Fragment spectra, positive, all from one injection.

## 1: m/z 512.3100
70.065 (100, C4H8N+), 71.069 (4), 72.081 (10, C4H10N+), 86.096 (19, C5H12N+), 87.055 (2), 110.071 (3), 116.071 (33, C5H10NO2+), 117.074 (2), 120.081 (2), 126.022 (3), 126.055 (2), 136.076 (2), 159.113 (19, C7H15N2O2+), 172.072 (3), 183.149 (79, C10H19N2O+), 184.153 (9), 187.108 (14, C8H15N2O3+), 199.145 (2), 211.144 (71, C11H19N2O2+), 212.148 (10), 213.124 (2), 215.139 (6, C10H19N2O3+), 229.155 (8, C11H21N2O3+), 284.160 (10, C13H22N3O4+), 285.158 (3), 326.207 (25, C16H28N3O4+), 327.210 (6), 397.245 (3)
C24H42N5O7+; most likely C24H41N5O7 as [M+H]+. No structure assigned. Class: Polypeptides. Retention 2.5 min.
Candidates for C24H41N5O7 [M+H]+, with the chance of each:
- CCC(C)C(NC(=O)C1CCCN1C(=O)C(NC(=O)C(N)CO)C(C)C)C(=O)N1CCCC1C(=O)O (in silico) 0.07
- CC(C)CC(NC(=O)C1CCCN1C(=O)C(NC(=O)C(N)CO)C(C)C)C(=O)N1CCCC1C(=O)O (in silico) 0.06
- none of these 0.87

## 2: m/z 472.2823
70.065 (18, C4H8N+), 72.081 (100, C4H10N+), 73.084 (5), 84.081 (6, C5H10N+), 86.096 (46, C5H12N+), 100.076 (5, C5H10NO+), 107.049 (13, C7H7O+), 112.112 (7, C7H14N+), 116.071 (5, C5H10NO2+), 120.081 (5, C8H10N+), 137.060 (19, C8H9O2+), 179.070 (7, C10H11O3+), 205.134 (15, C12H17N2O+), 206.118 (87, C12H16NO2+), 207.121 (13), 220.134 (6, C13H18NO2+), 235.144 (16, C13H19N2O2+), 236.128 (82, C13H18NO3+), 237.131 (15), 250.143 (5, C14H20NO3+), 276.206 (7, C16H26N3O+), 277.189 (7), 294.217 (6, C16H28N3O2+), 306.217 (7, C17H28N3O2+), 307.198 (6), 324.228 (5, C17H30N3O3+), 455.255 (9, C26H35N2O5+), 472.281 (83, precursor)
C26H38N3O5+; most likely C26H37N3O5 as [M+H]+. No structure assigned. Class: Phenols. Retention 2.5 min.
Candidates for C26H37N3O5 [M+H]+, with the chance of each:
- COc1cc(CCC(=O)NCCCN(CCCCN)C(=O)CCc2ccc(O)cc2)ccc1O (in silico) 0.12
- COc1cc(CCC(=O)N(CCCCN)CCCNC(=O)CCc2ccc(O)cc2)ccc1O (in silico) 0.05
- none of these 0.83

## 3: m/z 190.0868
73.065 (3), 91.054 (7, C7H7+), 93.071 (2), 95.049 (8, C6H7O+), 101.061 (3, C5H9O2+), 105.071 (2, C8H9+), 105.964 (3), 107.050 (2, C7H7O+), 110.072 (2), 117.070 (4, C9H9+), 120.082 (3, C8H10N+), 121.065 (51, C8H9O+), 122.070 (5), 131.086 (4, C10H11+), 133.054 (2), 134.097 (13, C9H12N+), 135.101 (2), 145.065 (5, C10H9O+), 145.101 (5), 147.068 (14, C9H9NO+•), 162.055 (6, C9H8NO2+), 162.091 (55, C10H12NO+), 163.097 (6), 163.114 (3), 167.979 (3), 173.096 (4), 175.063 (4), 190.086 (100, precursor)
Ion formula C11H12NO2+; adduct and structure open. Retention 2.7 min.

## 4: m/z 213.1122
67.055 (18, C5H7+), 69.034 (9, C4H5O+), 69.070 (10, C5H9+), 70.066 (7), 79.054 (14, C6H7+), 81.070 (11, C6H9+), 83.049 (14, C5H7O+), 85.029 (12), 87.044 (27), 88.076 (7), 91.054 (11, C7H7+), 93.070 (23, C7H9+), 95.086 (8, C7H11+), 107.086 (23, C8H11+), 111.081 (8, C7H11O+), 115.039 (14), 119.049 (15), 119.086 (14, C9H11+), 121.101 (100, C9H13+), 122.105 (13), 123.081 (10, C8H11O+), 131.086 (37, C10H11+), 137.060 (7), 149.096 (37, C10H13O+), 159.081 (7), 167.107 (58, C10H15O2+), 168.111 (7), 195.102 (36, C11H15O3+)
Level 3: related to the [M+H]+ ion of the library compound, CC(C(=O)O)=C1CCC2(C)CCC(O)C(C)C2C1=O, with -C4H6 (-54.0470 Da). 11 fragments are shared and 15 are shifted. Ion C11H17O4+, neutral C11H16O4. The scaffold is a hypothesis. Retention 3.1 min.

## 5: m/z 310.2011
67.055 (5, C5H7+), 69.070 (4, C5H9+), 71.086 (3), 81.070 (7, C6H9+), 83.085 (4, C6H11+), 93.070 (6, C7H9+), 95.086 (6, C7H11+), 105.070 (4), 107.086 (5, C8H11+), 109.101 (5, C8H13+), 119.086 (5, C9H11+), 121.101 (7, C9H13+), 123.081 (4), 131.086 (4, C10H11+), 145.101 (8, C11H13+), 147.117 (4), 163.112 (7, C11H15O+), 201.164 (12, C15H21+), 222.149 (20, C13H20NO2+), 223.152 (4), 229.159 (16, C16H21O+), 247.169 (28, C16H23O2+), 264.195 (66, C16H26NO2+), 265.200 (14), 275.200 (4), 292.190 (100, C17H26NO3+), 293.192 (21), 310.201 (14, precursor)
Ion formula C17H28NO4+; adduct and structure open. Retention 3.6 min.

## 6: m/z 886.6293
60.081 (4), 86.096 (12, C5H12N+), 104.107 (86, C5H14NO+), 105.110 (4), 125.000 (4), 184.074 (100, C5H15NO4P+), 185.077 (5), 476.314 (6), 494.325 (39), 495.328 (11)
Fragments are those of a phosphatidylcholine. Mass fits PC 44:8, C52H88NO8P, as [M+H]+. Sum composition; the individual chains are not resolved. Retention 5.0 min.

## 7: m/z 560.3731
67.055 (3, C5H7+), 69.070 (4, C5H9+), 71.086 (2, C5H11+), 79.055 (2, C6H7+), 81.070 (8, C6H9+), 83.086 (3, C6H11+), 86.097 (3, C5H12N+), 93.070 (6, C7H9+), 95.086 (7, C7H11+), 97.101 (3, C7H13+), 104.107 (3, C5H14NO+), 105.071 (4, C8H9+), 107.086 (5, C8H11+), 109.101 (7, C8H13+), 119.086 (4, C9H11+), 121.101 (5, C9H13+), 123.119 (2), 131.087 (3), 133.101 (4, C10H13+), 135.117 (5, C10H15+), 145.103 (2), 147.118 (3), 149.134 (3), 159.119 (3), 184.074 (4, C5H15NO4P+), 227.107 (4, C15H15O2+), 447.357 (3), 560.374 (100, precursor)
Lipid: LPC 21:3 (C29H54NO7P, [M+H]+). Retention 5.1 min.

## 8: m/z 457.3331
55.055 (13, C4H7+), 81.070 (21, C6H9+), 95.085 (31, C7H11+), 107.086 (17, C8H11+), 109.101 (29, C8H13+), 119.086 (20, C9H11+), 121.101 (21, C9H13+), 135.117 (17, C10H15+), 145.101 (16, C11H13+), 147.117 (16, C11H15+), 149.096 (100, C10H13O+), 149.133 (12, C11H17+), 151.075 (13, C9H11O2+), 159.117 (13, C12H15+), 161.132 (18, C12H17+), 165.091 (16), 173.133 (13, C13H17+), 175.148 (17, C13H19+), 177.164 (14), 179.070 (21), 185.132 (14), 187.148 (19, C14H19+), 189.164 (19, C14H21+), 217.159 (14, C15H21O+), 233.157 (12), 393.315 (16), 411.326 (19), 439.320 (17, C29H43O3+)
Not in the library, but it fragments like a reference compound (CC(=CCCC(C)C1CCC2(C)C3=CCC4C(C)(C)C(=O)CCC4(C)C3CCC12C)C(=O)O) offset by +1.9793 = +O -CH2. (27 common, 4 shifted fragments) That gives C29H44O4 ([M+H]+). The scaffold is a hypothesis. Retention 5.2 min.

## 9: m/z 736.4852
57.070 (10, C4H9+), 59.050 (4, C3H7O+), 71.086 (23, C5H11+), 81.070 (4), 85.101 (14, C6H13+), 87.044 (37, C4H7O2+), 89.060 (22, C4H9O2+), 95.086 (3), 103.039 (100, C4H7O3+), 104.042 (4), 121.065 (8, C8H9O+), 131.070 (11, C6H11O3+), 133.086 (15, C6H13O3+), 135.117 (4), 147.067 (11), 147.082 (7), 149.096 (3), 163.098 (3), 165.091 (6, C10H13O2+), 175.097 (6, C8H15O4+), 177.114 (3), 184.074 (9), 191.094 (4), 235.120 (4), 247.205 (11, C17H27O+), 291.231 (17, C19H31O2+), 359.294 (3), 447.348 (5)
C37H70NO13+; most likely C37H66O13 as [M+NH4]+. No structure assigned. Class: Phenol ethers. Retention 5.4 min.
Candidates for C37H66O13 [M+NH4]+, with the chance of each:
- CCCCCCCCCc1ccc(OCCOCCOCCOCCOCCOCCOCCOCCOCCOCCOCC(=O)O)cc1 0.45
- CCC(C)CCC(CC)c1ccc(OCCOCCOCCOCCOCCOCCOCCOCCOCCOCCOCC(=O)O)cc1 0.07
- none of these 0.48

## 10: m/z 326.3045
55.055 (4, C4H7+), 57.070 (7, C4H9+), 62.060 (100, C2H8NO+), 67.054 (6, C5H7+), 69.070 (9, C5H9+), 71.086 (6, C5H11+), 81.070 (12, C6H9+), 83.086 (8, C6H11+), 90.055 (7, C3H8NO2+), 93.070 (5, C7H9+), 95.085 (13, C7H11+), 97.101 (7, C7H13+), 107.086 (4), 109.101 (9, C8H13+), 121.101 (9, C9H13+), 123.117 (6, C9H15+), 133.101 (3), 135.117 (7, C10H15+), 147.117 (4, C11H15+), 149.132 (3), 186.222 (17, C12H28N+), 261.221 (6), 279.231 (16), 308.258 (6), 308.294 (3), 309.279 (6, C20H37O2+), 311.257 (4), 326.305 (18, precursor)
NAE 18:1, C20H39NO2, [M+H]+; N-acylethanolamine by its class-specific fragments. Retention 5.7 min.

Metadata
Species: Mus musculus
MS platform: Q-Exactive
Preparation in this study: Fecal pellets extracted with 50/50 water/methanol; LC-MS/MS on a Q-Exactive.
This injection: extract: 50/50 water/methanol; genotype: LDLR knockout; treatment: intermittent hypoxia (IHH); cage: 1; dose: 8 weeks; medium: high-fat diet; time: collection 10; setting: In chamber; latitude and longitude as deposited: 32.84 N, 117.26 W; material: feces
Data set: Mouse Fecal Metabolites
Tags: Mouse, Fecal, Feces
